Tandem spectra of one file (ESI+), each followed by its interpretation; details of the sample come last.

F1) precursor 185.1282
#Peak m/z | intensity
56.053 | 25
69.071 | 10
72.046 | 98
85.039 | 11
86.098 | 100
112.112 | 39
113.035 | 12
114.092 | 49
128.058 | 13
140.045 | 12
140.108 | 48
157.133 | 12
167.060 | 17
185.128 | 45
Likely formula C9H16N2O2 ([M+H]+, ion C9H17N2O2+). Class: Carboxylic acids and derivatives. Retention time: 5.7 min.
Possible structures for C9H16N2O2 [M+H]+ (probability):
  3-[(2S)-Butan-2-yl]-6-methylpiperazine-2,5-dione, CCC(C)C1NC(=O)C(C)NC1=O: 0.16
  3-methyl-6-(2-methylpropyl)piperazine-2,5-dione, CC(C)CC1NC(=O)C(C)NC1=O: 0.07
  none of these: 0.77
Peak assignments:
  185.128 = precursor
  157.133 = C8H17N2O+ (loss of CO)
  140.108 = C8H14NO+ (loss of CH3NO)
  114.092 = C6H12NO+ (loss of C3H5NO)
  113.035 = C4H5N2O2+ (loss of C5H12)
  112.112 = C7H14N+ (loss of C2H3NO2)
  86.098 = C5H12N+ (loss of C4H5NO2)
  85.039 = C3H5N2O+

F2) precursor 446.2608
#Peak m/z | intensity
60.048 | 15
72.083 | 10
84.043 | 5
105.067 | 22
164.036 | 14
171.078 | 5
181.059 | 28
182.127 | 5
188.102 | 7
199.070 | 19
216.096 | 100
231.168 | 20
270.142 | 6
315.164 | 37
Likely formula C19H35N5O7 ([M+H]+, ion C19H36N5O7+). Class: Carboxylic acids and derivatives. Retention time: 5.6 min.
Peak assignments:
  270.142 = C7H20N5O6+
  188.102 = C7H14N3O3+
  171.078 = C7H11N2O3+
  105.067 = C3H9N2O2+

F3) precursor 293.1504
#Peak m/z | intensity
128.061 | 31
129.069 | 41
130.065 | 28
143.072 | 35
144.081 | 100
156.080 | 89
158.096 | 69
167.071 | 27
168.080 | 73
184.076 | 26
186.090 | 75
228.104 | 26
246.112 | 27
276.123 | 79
Likely formula C15H20N2O4 ([M+H]+, ion C15H21N2O4+). Retention time: 5.1 min.
Peak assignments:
  276.123 = C15H18NO4+ (loss of NH3)
  246.112 = C14H16NO3+ (loss of CH5NO)
  228.104 = C14H14NO2+ (loss of CH7NO2)
  184.076 = C12H10NO+
  168.080 = C12H10N+
  167.071 = C9H11O3+
  158.096 = C11H12N+
  156.080 = C11H10N+
  144.081 = C10H10N+
  143.072 = C7H11O3+
  130.065 = C9H8N+
  129.069 = C10H9+

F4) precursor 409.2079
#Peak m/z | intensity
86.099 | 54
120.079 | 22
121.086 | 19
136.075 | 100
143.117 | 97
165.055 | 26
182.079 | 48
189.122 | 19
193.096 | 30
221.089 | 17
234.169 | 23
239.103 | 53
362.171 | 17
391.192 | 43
Likely formula C19H28N4O6 ([M+H]+, ion C19H29N4O6+). Retention time: 5.4 min.
Peak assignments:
  362.171 = C18H24N3O5+ (loss of CH5NO)
  239.103 = C11H15N2O4+
  221.089 = C6H13N4O5+
  193.096 = C10H13N2O2+
  182.079 = C4H12N3O5+
  165.055 = C9H9O3+
  136.075 = C6H8N4+•
  121.086 = C5H13O3+

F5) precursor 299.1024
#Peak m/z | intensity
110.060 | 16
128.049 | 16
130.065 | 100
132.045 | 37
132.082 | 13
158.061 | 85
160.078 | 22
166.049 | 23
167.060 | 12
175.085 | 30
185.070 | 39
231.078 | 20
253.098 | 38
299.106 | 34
The ion is C16H15N2O4+. Retention time: 5.6 min.
Peak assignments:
  299.106 = precursor
  253.098 = C15H13N2O2+ (loss of CH2O2)
  231.078 = C12H11N2O3+ (loss of C4H4O)
  185.070 = C8H11NO4+•
  158.061 = C10H8NO+
  132.045 = C8H6NO+
  130.065 = C9H8N+
  128.049 = C9H6N+
  110.060 = C6H8NO+

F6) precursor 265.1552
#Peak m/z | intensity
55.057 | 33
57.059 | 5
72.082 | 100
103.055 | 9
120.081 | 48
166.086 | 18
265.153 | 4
Level 2: Valylphenylalanine | C14H20N2O3 | [M+H]+ | CC(C)C(N)C(=O)NC(Cc1ccccc1)C(=O)O. Belongs to Organic acids and derivatives > Carboxylic acids and derivatives. Retention time: 5.3 min.
Peak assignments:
  265.153 = precursor
  166.086 = C9H12NO2+ (piece *NC(Cc1ccccc1)C(=O)O)
  120.081 = C8H10N+ phenylalanine immonium
  103.055 = C8H7+

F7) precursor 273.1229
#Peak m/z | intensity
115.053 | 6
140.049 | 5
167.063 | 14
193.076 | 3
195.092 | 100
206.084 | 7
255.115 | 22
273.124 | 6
The ion is C15H17N2O3+. Class: Harmala alkaloids. Retention time: 5.4 min.
Peak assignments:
  273.124 = precursor
  255.115 = C15H15N2O2+ (loss of H2O)
  195.092 = C13H11N2+ (loss of C2H6O3)
  140.049 = C10H6N+
  115.053 = C9H7+

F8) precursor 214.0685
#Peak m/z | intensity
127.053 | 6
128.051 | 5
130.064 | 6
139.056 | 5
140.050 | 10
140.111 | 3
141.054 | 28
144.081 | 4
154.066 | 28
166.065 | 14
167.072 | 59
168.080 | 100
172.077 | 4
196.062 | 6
Best formula C13H11NS as [M+H]+; not identified further. Retention time: 5.6 min.
Peak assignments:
  168.080 = C12H10N+ (loss of CH2S)
  167.072 = C12H9N+•
  166.065 = C12H8N+ (loss of CH4S)
  154.066 = C11H8N+ (loss of C2H4S)
  140.050 = C10H6N+ (loss of C3H6S)
  139.056 = C11H7+ (loss of C2H5NS)
  128.051 = C9H6N+ (loss of C4H6S)
  127.053 = C10H7+ (loss of C3H5NS)

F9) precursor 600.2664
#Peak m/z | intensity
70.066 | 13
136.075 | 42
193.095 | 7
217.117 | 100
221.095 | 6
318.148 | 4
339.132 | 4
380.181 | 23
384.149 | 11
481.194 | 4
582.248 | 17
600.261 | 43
Likely formula C29H37N5O9 ([M+H]+, ion C29H38N5O9+). Class: Polypeptides. Retention time: 5.3 min.
Possible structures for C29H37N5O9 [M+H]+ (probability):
  Gluten exorphin A5, CC(O)C(NC(=O)C1CCCN1C(=O)C(Cc1ccc(O)cc1)NC(=O)C(Cc1ccc(O)cc1)NC(=O)CN)C(=O)O: 0.36
  CC(O)C(NC(=O)C1CCCN1C(=O)C(Cc1ccc(O)cc1)NC(=O)CNC(=O)C(N)Cc1ccc(O)cc1)C(=O)O (in silico): 0.07
  none of these: 0.57
Peak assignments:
  600.261 = precursor
  136.075 = C6H8N4+•
  70.066 = C4H8N+

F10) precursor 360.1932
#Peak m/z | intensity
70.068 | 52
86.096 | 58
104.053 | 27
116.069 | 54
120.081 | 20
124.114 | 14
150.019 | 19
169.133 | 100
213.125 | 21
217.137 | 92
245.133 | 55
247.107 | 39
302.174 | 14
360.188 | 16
Likely formula C16H29N3O4S ([M+H]+, ion C16H30N3O4S+). Class: Carboxylic acids and derivatives. Retention time: 5.3 min.
Possible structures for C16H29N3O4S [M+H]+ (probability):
  Leu-Met-Pro, CSCCC(NC(=O)C(N)CC(C)C)C(=O)N1CCCC1C(=O)O: 0.13
  none of these: 0.87
Peak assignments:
  245.133 = C11H21N2O2S+
  217.137 = C10H21N2OS+
  213.125 = C10H17N2O3+
  169.133 = C9H17N2O+
  150.019 = C7H4NO3+
  120.081 = C8H10N+
  104.053 = C4H10NS+
  86.096 = C5H12N+

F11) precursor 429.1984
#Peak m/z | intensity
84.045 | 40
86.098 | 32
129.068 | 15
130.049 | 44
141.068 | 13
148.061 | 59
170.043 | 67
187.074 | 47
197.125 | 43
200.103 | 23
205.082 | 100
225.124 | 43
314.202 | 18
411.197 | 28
Likely formula C18H28N4O8 ([M+H]+, ion C18H29N4O8+). Class: Polypeptides. Retention time: 5.1 min.
Peak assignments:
  225.124 = C11H17N2O3+
  205.082 = C7H13N2O5+
  200.103 = C8H14N3O3+
  197.125 = C5H17N4O4+
  187.074 = C10H9N3O+•
  148.061 = C5H10NO4+
  130.049 = C5H8NO3+
  84.045 = C4H6NO+

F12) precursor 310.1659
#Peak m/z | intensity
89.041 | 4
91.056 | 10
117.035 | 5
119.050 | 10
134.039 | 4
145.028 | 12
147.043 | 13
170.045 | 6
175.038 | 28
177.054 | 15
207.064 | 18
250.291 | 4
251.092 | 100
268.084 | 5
C16H24NO5, [M]+: Sinapine or an isomer (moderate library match). COc1cc(C=CC(=O)OCC[N+](C)(C)C)cc(OC)c1O. Belongs to Cinnamic acids and derivatives. Retention time: 5.7 min.
Peak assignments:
  251.092 = C13H15O5+ (loss of C3H9N)
  207.064 = C11H11O4+
  147.043 = C9H7O2+
  119.050 = C8H7O+
  117.035 = C8H5O+

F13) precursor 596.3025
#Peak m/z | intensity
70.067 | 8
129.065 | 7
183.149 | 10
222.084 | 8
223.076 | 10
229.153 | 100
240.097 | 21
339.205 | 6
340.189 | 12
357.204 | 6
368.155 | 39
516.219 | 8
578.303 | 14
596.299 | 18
Likely formula C26H41N7O9 ([M+H]+, ion C26H42N7O9+). Class: Polypeptides. Retention time: 5.3 min.
Peak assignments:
  596.299 = precursor
  516.219 = C23H30N7O7+ (loss of C3H12O2)
  223.076 = C15H11O2+
  222.084 = C5H12N5O5+
  183.149 = C10H19N2O+
  129.065 = C5H9N2O2+

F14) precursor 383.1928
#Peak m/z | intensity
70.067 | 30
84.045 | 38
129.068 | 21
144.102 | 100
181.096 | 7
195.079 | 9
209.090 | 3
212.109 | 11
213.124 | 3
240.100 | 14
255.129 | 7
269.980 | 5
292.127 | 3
Likely formula C17H26N4O6 ([M+H]+, ion C17H27N4O6+). Class: Carboxylic acids and derivatives. Retention time: 5.3 min.
Possible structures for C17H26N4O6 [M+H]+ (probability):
  CCOC(=O)C1CCCN1C(=O)C(CCC(N)=O)NC(=O)C1CCC(=O)N1 (in silico): 0.21
  none of these: 0.79
Peak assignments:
  240.100 = C12H16O5+•
  212.109 = C14H14NO+
  144.102 = C7H14NO2+
  84.045 = C4H6NO+

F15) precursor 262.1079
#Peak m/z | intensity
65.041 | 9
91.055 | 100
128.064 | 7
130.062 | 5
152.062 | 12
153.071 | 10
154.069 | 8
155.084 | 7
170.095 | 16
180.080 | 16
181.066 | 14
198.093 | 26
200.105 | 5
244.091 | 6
Likely formula C14H15NO4 ([M+H]+, ion C14H16NO4+). Retention time: 5.0 min.
Peak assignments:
  198.093 = C13H12NO+ (loss of CH2O2 + H2O)
  181.066 = C13H9O+ (loss of CH7NO3)
  180.080 = C13H10N+ (loss of CH6O4)
  153.071 = C12H9+
  152.062 = C12H8+•
  91.055 = C7H7+

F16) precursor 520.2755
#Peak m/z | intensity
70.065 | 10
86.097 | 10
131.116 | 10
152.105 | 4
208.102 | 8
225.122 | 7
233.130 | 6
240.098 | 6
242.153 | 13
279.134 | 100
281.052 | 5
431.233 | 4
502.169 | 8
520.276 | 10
Likely formula C25H37N5O7 ([M+H]+, ion C25H38N5O7+). Retention time: 5.4 min.
Possible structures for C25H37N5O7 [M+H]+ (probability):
  CC(C)CC(N)C(=O)NC(CCC(N)=O)C(=O)N1CCCC1C(=O)NC(Cc1ccc(O)cc1)C(=O)O (in silico): 0.06
  CCC(C)C(N)C(=O)NC(CCC(N)=O)C(=O)N1CCCC1C(=O)NC(Cc1ccc(O)cc1)C(=O)O (in silico): 0.04
  none of these: 0.90
Peak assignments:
  520.276 = precursor
  281.052 = C10H9N4O6+
  279.134 = C14H19N2O4+
  240.098 = C10H14N3O4+
  233.130 = C13H17N2O2+
  86.097 = C5H12N+
  70.065 = C4H8N+

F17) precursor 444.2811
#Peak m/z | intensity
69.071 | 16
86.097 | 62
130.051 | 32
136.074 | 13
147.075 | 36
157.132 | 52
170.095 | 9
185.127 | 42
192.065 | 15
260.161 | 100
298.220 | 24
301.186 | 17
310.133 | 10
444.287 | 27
Likely formula C20H37N5O6 ([M+H]+, ion C20H38N5O6+). Retention time: 5.2 min.
Peak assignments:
  444.287 = precursor
  301.186 = C13H25N4O4+
  260.161 = C11H22N3O4+
  192.065 = C10H10NO3+
  130.051 = C5H8NO3+
  86.097 = C5H12N+

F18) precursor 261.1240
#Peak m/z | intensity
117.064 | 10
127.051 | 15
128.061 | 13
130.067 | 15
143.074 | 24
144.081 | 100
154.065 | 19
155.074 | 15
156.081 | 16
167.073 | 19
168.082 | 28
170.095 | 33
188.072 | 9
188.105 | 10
Likely formula C14H16N2O3 ([M+H]+, ion C14H17N2O3+). Class: Harmala alkaloids. Retention time: 5.7 min.
Peak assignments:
  188.072 = C11H10NO2+ (loss of C3H7NO)
  168.082 = C12H10N+ (loss of C2H7NO3)
  167.073 = C12H9N+•
  156.081 = C11H10N+
  155.074 = C11H9N+•
  154.065 = C11H8N+
  144.081 = C10H10N+
  143.074 = C10H9N+•
  127.051 = C5H7N2O2+

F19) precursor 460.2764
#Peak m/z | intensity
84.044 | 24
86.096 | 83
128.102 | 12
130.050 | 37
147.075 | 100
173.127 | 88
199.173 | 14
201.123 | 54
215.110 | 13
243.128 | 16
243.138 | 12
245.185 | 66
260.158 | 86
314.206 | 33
Likely formula C20H37N5O7 ([M+H]+, ion C20H38N5O7+). Retention time: 5.4 min.
Peak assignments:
  243.138 = C16H19O2+
  130.050 = C5H8NO3+
  86.096 = C5H12N+
  84.044 = C4H6NO+

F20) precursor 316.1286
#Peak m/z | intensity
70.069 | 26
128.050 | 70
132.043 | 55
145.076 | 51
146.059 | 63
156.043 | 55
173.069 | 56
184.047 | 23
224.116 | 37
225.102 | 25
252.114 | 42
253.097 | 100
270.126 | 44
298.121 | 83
Likely formula C16H17N3O4 ([M+H]+, ion C16H18N3O4+). Retention time: 5.6 min.
Possible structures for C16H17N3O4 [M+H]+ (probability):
  Asperochramide D, O=C1NC(CC2(O)C(=O)Nc3ccccc32)C(=O)N2CCCC12: 0.23
  O=C1C2CC3(O)c4cccc(O)c4NC3N2C(=O)C2CCCN12 (in silico): 0.03
  none of these: 0.74
Peak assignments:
  298.121 = C16H16N3O3+ (loss of H2O)
  270.126 = C15H16N3O2+ (loss of CH2O2)
  253.097 = C15H13N2O2+ (loss of CH5NO2)
  252.114 = C15H14N3O+ (loss of CH2O2 + H2O)
  225.102 = C14H13N2O+ (loss of C2H5NO3)
  184.047 = C7H8N2O4+•
  156.043 = C7H8O4+•
  145.076 = C9H9N2+
  128.050 = C9H6N+

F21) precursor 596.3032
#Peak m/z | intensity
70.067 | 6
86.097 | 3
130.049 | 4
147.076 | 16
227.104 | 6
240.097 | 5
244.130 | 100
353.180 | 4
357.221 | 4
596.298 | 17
Likely formula C26H41N7O9 ([M+H]+, ion C26H42N7O9+). Retention time: 5.7 min.
Peak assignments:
  147.076 = C5H11N2O3+

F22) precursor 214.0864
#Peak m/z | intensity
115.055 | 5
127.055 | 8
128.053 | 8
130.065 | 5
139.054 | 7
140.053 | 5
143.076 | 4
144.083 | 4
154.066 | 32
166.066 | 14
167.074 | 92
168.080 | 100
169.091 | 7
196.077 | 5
The ion is C13H12NO2+. Retention time: 5.5 min.
Peak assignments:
  196.077 = C13H10NO+ (loss of H2O)
  168.080 = C12H10N+ (loss of CH2O2)
  167.074 = C12H9N+•
  166.066 = C12H8N+ (loss of CH4O2)
  154.066 = C11H8N+ (loss of C2H4O2)
  139.054 = C11H7+ (loss of C2H5NO2)
  130.065 = C9H8N+ (loss of C4H4O2)
  127.055 = C10H7+ (loss of C3H5NO2)
  115.055 = C9H7+ (loss of C4H5NO2)

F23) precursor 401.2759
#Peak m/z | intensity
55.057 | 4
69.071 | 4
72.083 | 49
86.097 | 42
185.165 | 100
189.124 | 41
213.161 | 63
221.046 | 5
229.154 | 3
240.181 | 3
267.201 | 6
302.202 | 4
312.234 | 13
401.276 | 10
Likely formula C19H36N4O5 ([M+H]+, ion C19H37N4O5+). Class: Polypeptides. Retention time: 5.6 min.
Peak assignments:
  401.276 = precursor
  312.234 = C19H28N4+•
  213.161 = C11H21N2O2+
  189.124 = C8H17N2O3+
  185.165 = C10H21N2O+
  86.097 = C5H12N+

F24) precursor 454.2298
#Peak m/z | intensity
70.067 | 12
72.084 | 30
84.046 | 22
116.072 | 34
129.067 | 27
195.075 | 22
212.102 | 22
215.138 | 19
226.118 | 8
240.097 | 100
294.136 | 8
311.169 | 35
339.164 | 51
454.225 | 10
Likely formula C20H31N5O7 ([M+H]+, ion C20H32N5O7+). Class: Polypeptides. Retention time: 5.2 min.
Possible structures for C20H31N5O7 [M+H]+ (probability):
  CC(C)C(NC(=O)C(CCC(N)=O)NC(=O)C1CCC(=O)N1)C(=O)N1CCCC1C(=O)O (in silico): 0.17
  none of these: 0.83
Peak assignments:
  240.097 = C10H14N3O4+
  226.118 = C10H16N3O3+
  212.102 = C9H14N3O3+
  129.067 = C5H9N2O2+
  116.072 = C5H10NO2+

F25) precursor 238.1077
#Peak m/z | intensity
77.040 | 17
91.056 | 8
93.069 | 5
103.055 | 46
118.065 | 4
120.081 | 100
Putatively N-lactoyl-phenylalanine (C12H15NO4, [M+H]+): C(=O)(O)C(Cc1ccccc1)NC(=O)C(C)O. Retention time: 5.6 min.
Peak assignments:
  120.081 = C8H10N+ phenylalanine immonium
  103.055 = C8H7+
  93.069 = C7H9+ (piece *Cc1ccccc1)
  91.056 = C7H7+ benzyl/tropylium

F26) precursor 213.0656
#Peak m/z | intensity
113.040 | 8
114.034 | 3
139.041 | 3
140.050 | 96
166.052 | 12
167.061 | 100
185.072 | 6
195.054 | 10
Likely formula C12H8N2O2 ([M+H]+, ion C12H9N2O2+). Retention time: 5.7 min.
Peak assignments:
  195.054 = C12H7N2O+ (loss of H2O)
  185.072 = C11H9N2O+ (loss of CO)
  167.061 = C11H7N2+ (loss of CH2O2)
  166.052 = C11H6N2+•
  140.050 = C10H6N+ (loss of C2H3NO2)
  113.040 = C9H5+

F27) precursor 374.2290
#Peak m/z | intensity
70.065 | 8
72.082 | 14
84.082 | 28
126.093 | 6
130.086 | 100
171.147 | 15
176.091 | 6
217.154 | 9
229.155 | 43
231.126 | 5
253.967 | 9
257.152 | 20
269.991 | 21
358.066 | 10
Likely formula C17H31N3O6 ([M+H]+, ion C17H32N3O6+). Retention time: 5.5 min.
Possible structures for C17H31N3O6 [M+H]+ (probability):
  COC(=O)NC(C(=O)NC(C(=O)NC(C(=O)O)C(C)C)C(C)C)C(C)C: 0.39
  none of these: 0.61
Peak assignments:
  257.152 = C15H19N3O+•
  229.155 = C11H21N2O3+
  130.086 = C6H12NO2+
  126.093 = C7H12NO+
  84.082 = C5H10N+
  70.065 = C4H8N+

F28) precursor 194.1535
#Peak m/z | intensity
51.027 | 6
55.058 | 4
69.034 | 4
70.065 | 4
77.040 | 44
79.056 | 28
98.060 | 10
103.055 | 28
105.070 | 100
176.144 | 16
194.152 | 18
Likely formula C12H19NO ([M+H]+, ion C12H20NO+). Retention time: 5.5 min.
Peak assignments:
  176.144 = C12H18N+ (loss of H2O)
  105.070 = C8H9+ (loss of C4H11NO)
  103.055 = C8H7+ (loss of C4H13NO)
  98.060 = C5H8NO+ (loss of C7H12)
  79.056 = C6H7+
  69.034 = C4H5O+

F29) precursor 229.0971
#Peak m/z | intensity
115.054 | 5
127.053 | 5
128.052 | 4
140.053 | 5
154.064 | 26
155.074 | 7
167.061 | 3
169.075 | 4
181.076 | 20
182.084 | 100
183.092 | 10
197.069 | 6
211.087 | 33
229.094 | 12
The ion is C13H13N2O2+. Retention time: 5.4 min.
Peak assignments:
  211.087 = C13H11N2O+ (loss of H2O)
  183.092 = C12H11N2+ (loss of CH2O2)
  182.084 = C12H10N2+•
  181.076 = C12H9N2+ (loss of CH4O2)
  115.054 = C9H7+

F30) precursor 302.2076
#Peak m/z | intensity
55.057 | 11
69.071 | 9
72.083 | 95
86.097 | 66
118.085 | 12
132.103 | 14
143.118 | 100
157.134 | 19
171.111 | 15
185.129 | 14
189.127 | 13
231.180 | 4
Likely formula C14H27N3O4 ([M+H]+, ion C14H28N3O4+). Retention time: 5.7 min.
Possible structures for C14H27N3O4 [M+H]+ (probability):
  Ala-Val-Ile, CCC(C)C(NC(=O)C(NC(=O)C(C)N)C(C)C)C(=O)O: 0.17
  Ala-Val-Leu, CC(C)CC(NC(=O)C(NC(=O)C(C)N)C(C)C)C(=O)O: 0.12
  none of these: 0.71
Peak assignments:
  189.127 = C13H17O+
  185.129 = C9H17N2O2+
  157.134 = C8H17N2O+
  143.118 = C7H15N2O+
  132.103 = C6H14NO2+
  86.097 = C5H12N+
  69.071 = C5H9+

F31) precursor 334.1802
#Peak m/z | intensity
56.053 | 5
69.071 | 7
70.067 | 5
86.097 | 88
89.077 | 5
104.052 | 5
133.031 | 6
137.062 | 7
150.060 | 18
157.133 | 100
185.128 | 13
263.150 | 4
Likely formula C14H27N3O4S ([M+H]+, ion C14H28N3O4S+). Class: Polypeptides. Retention time: 5.2 min.
Possible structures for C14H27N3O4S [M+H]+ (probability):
  Ile-Ala-Met, CCC(C)C(N)C(=O)NC(C)C(=O)NC(CCSC)C(=O)O: 0.50
  none of these: 0.50
Peak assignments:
  157.133 = C8H17N2O+
  104.052 = C4H10NS+
  86.097 = C5H12N+

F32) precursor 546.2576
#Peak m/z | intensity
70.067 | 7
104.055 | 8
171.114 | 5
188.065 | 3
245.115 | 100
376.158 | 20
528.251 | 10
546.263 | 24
Likely formula C23H39N5O8S ([M+H]+, ion C23H40N5O8S+). Retention time: 5.4 min.
Peak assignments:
  546.263 = precursor
  528.251 = C23H38N5O7S+ (loss of H2O)
  376.158 = C20H26NO4S+
  245.115 = C10H17N2O5+
  171.114 = C8H15N2O2+

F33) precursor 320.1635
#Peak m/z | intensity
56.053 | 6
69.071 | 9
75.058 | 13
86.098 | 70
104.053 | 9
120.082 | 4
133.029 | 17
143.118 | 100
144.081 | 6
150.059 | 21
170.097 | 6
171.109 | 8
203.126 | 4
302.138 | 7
Likely formula C13H25N3O4S ([M+H]+, ion C13H26N3O4S+). Retention time: 5.4 min.
Possible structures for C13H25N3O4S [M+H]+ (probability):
  Gly-Ile-Met, CCC(C)C(NC(=O)CN)C(=O)NC(CCSC)C(=O)O: 0.17
  none of these: 0.83
Peak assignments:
  170.097 = C12H12N+
  150.059 = C5H12NO2S+
  144.081 = C10H10N+
  143.118 = C7H15N2O+
  133.029 = C8H5O2+
  104.053 = C4H10NS+
  86.098 = C5H12N+

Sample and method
Source given for the study: vinegar
MS platform: Agilent 5977B,  TripleTOF5600
Material: commercial vinegar
Dataset: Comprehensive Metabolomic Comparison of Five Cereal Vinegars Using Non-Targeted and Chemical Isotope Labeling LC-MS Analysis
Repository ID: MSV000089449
